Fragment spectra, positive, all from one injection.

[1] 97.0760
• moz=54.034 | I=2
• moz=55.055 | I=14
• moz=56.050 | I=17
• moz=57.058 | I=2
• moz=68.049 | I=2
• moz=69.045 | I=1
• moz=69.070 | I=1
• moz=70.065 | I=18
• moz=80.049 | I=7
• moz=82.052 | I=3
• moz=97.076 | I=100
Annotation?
The ion is C5H9N2+. Retention 14.5 min.

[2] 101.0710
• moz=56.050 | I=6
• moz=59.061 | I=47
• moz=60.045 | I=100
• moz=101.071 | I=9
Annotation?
The ion is C4H9N2O+. Retention 14.5 min.

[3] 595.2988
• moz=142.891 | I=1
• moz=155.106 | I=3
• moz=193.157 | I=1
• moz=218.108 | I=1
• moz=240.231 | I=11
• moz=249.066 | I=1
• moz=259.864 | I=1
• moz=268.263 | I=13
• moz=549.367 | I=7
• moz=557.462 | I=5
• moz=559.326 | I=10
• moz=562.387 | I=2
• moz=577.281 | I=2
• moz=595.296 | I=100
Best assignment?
Unknown. Retention 14.5 min.

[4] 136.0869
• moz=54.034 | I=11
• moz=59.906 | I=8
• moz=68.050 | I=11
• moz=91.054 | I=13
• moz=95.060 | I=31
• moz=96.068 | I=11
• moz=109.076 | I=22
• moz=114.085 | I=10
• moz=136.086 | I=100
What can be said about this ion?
The ion is C7H10N3+. Retention 14.5 min.

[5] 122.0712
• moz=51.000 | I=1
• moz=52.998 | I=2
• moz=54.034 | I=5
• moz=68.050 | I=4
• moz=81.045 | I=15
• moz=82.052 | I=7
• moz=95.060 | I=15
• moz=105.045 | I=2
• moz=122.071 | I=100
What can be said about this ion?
The ion is C6H8N3+. Retention 14.5 min.

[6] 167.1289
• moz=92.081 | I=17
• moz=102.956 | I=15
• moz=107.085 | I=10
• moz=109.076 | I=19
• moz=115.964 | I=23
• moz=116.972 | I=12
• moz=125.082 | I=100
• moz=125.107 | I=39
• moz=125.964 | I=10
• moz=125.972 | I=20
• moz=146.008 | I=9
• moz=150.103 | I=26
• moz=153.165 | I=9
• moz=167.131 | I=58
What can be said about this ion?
The ion is C8H15N4+. Retention 14.6 min.

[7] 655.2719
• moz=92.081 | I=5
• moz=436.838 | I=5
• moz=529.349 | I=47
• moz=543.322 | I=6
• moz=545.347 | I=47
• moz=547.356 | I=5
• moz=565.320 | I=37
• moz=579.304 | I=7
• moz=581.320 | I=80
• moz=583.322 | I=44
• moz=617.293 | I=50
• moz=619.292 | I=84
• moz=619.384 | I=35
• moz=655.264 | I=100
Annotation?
Not annotated. Retention 14.6 min.

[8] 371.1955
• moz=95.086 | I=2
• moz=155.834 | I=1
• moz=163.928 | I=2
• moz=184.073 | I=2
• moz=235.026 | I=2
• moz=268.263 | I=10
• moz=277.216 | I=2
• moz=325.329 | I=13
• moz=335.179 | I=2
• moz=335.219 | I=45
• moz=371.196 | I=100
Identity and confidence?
No annotation. Retention 14.6 min.

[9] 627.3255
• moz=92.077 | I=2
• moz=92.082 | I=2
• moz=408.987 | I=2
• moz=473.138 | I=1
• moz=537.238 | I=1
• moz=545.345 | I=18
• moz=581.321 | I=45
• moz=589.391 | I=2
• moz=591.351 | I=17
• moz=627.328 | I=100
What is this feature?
No confident match or formula. Retention 14.6 min.

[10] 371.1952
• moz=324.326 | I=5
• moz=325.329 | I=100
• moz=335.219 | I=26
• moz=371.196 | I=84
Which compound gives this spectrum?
Unknown. Retention 14.7 min.

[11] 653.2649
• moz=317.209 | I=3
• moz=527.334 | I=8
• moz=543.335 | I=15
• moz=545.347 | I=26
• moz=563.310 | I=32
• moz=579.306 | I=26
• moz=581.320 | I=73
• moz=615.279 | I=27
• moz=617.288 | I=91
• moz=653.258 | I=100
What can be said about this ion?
Not annotated. Retention 14.7 min.

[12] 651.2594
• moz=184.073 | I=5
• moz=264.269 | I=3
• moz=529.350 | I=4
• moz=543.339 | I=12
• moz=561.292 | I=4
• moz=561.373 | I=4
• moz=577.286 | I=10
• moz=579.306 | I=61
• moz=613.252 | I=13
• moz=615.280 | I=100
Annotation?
Not annotated. Retention 14.7 min.

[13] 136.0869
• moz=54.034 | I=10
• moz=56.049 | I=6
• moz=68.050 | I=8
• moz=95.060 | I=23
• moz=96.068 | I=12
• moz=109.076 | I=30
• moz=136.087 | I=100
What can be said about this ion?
The ion is C7H10N3+. Retention 14.7 min.

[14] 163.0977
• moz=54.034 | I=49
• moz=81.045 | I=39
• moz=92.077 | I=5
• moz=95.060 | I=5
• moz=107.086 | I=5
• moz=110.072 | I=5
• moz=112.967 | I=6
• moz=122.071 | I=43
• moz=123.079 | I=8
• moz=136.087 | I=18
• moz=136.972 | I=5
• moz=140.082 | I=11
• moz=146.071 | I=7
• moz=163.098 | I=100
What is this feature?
The ion is C8H11N4+. Retention 14.7 min.

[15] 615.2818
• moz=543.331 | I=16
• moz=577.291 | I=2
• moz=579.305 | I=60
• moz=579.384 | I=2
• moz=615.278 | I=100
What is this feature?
No confident match or formula. Retention 14.7 min.

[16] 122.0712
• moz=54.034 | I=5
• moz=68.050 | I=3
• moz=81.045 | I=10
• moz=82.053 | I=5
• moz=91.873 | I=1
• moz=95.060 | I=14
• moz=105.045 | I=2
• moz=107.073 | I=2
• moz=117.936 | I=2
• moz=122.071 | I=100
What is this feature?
The ion is C6H8N3+. Retention 14.7 min.

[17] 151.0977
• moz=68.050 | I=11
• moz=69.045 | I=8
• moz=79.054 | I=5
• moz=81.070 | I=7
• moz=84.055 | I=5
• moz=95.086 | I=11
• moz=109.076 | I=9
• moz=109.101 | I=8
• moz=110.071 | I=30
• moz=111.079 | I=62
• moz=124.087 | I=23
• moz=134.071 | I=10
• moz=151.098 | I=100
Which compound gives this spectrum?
The ion is C7H11N4+. Retention 14.7 min.

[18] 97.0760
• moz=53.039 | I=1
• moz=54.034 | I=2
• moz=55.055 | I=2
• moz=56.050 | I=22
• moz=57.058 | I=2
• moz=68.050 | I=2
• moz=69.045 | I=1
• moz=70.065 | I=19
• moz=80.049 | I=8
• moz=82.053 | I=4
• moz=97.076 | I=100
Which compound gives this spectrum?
The ion is C5H9N2+. Retention 14.8 min.

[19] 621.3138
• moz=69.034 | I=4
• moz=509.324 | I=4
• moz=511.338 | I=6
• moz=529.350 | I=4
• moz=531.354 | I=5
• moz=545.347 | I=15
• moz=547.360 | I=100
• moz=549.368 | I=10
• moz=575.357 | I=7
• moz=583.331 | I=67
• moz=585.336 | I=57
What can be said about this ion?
Unknown. Retention 14.8 min.

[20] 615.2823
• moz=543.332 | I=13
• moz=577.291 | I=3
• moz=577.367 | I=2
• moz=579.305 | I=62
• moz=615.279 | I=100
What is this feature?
Not annotated. Retention 14.8 min.

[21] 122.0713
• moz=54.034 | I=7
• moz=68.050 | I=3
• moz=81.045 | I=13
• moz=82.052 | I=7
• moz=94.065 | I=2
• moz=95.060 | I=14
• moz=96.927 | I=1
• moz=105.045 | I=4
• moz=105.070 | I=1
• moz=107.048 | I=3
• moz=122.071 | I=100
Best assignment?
The ion is C6H8N3+. Retention 14.8 min.

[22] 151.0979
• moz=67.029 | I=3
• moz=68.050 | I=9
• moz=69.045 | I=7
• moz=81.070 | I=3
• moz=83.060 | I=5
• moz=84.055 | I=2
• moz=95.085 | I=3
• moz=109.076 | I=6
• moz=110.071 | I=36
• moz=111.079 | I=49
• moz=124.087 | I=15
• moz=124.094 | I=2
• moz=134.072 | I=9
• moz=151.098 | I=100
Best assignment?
The ion is C7H11N4+. Retention 14.8 min.

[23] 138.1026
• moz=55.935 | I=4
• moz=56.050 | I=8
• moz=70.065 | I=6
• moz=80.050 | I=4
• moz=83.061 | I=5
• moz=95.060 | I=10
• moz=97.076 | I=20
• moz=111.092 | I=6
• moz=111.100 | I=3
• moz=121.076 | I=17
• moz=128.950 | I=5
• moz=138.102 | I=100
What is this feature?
The ion is C7H12N3+. Retention 14.8 min.

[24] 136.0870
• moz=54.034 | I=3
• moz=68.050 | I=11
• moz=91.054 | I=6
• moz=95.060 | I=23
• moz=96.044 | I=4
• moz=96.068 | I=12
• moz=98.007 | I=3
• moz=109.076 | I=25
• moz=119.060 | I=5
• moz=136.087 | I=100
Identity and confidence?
The ion is C7H10N3+. Retention 14.9 min.

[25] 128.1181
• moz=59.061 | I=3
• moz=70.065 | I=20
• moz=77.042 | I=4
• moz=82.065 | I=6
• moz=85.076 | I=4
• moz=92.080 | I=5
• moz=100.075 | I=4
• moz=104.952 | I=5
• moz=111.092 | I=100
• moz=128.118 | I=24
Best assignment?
The ion is C6H14N3+. Retention 14.9 min.
Chance of each structure for C6H13N3 [M+H]+: (2-methyl-1,4,5,6-tetrahydropyrimidin-6-yl)methanamine, CC1=NCCC(CN)N1 (0.10); 3-(3-aminopropylamino)propanenitrile, N#CCCNCCCN (0.06); something else (0.84)

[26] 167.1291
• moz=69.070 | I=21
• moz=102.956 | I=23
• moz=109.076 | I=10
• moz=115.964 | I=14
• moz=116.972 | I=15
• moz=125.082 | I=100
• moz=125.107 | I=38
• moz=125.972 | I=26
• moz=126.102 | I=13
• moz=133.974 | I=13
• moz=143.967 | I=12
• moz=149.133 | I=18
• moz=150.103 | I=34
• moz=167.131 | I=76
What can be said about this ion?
The ion is C8H15N4+. Retention 14.9 min.

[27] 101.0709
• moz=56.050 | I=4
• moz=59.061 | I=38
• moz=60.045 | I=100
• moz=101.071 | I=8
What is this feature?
The ion is C4H9N2O+. Retention 14.9 min.

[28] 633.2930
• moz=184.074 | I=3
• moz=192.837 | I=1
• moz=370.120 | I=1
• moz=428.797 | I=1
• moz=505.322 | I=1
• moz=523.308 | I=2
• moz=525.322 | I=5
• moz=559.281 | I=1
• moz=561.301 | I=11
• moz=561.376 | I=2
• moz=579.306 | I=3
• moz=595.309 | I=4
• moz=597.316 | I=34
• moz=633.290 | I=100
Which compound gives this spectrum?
Unassigned. Retention 14.9 min.

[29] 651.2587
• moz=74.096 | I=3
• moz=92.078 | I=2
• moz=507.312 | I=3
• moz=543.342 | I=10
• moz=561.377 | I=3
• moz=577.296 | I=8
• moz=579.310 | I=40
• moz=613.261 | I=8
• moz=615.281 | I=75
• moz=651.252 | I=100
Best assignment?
Unassigned. Retention 14.9 min.

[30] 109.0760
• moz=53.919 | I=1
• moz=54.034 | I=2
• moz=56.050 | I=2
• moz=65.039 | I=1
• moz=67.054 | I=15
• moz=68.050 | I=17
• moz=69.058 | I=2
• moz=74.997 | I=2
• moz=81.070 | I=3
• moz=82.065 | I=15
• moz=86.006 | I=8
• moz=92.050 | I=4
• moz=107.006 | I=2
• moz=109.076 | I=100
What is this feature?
The ion is C6H9N2+. Retention 14.9 min.

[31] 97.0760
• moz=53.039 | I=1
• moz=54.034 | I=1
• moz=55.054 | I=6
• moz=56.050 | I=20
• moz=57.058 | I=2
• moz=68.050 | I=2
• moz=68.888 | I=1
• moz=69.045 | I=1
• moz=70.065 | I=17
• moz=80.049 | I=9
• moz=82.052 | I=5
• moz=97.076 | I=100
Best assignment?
The ion is C5H9N2+. Retention 14.9 min.

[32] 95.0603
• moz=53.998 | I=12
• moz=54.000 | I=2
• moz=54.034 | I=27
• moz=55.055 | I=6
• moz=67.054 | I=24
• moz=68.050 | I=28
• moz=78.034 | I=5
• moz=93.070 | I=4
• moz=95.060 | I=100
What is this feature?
The ion is C5H7N2+. Retention 14.9 min.

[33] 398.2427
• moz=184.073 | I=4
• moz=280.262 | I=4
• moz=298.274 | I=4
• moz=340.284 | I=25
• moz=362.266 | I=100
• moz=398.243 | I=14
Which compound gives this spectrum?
Not annotated. Retention 15.0 min.

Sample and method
Species: Homo sapiens
Material: vaginal fluid
Method: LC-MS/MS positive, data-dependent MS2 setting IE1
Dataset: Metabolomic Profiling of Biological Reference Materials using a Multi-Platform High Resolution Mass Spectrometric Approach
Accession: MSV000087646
